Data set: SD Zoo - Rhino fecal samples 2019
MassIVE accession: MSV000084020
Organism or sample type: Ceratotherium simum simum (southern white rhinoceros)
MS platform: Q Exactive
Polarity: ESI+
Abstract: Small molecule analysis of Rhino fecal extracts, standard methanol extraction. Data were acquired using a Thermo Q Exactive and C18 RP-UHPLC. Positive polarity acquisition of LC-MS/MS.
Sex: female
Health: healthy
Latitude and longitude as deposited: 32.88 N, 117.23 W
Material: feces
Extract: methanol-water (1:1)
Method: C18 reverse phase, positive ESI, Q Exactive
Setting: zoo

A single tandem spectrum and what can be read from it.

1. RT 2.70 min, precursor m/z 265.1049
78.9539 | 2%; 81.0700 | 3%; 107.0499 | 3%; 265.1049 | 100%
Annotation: The ion is C12H18NaO5+. This ion alone may not settle the call.
Annotated peaks: 81.0700: C6H9+; 107.0499: C7H7O+; 265.1049: C12H18NaO5+ precursor
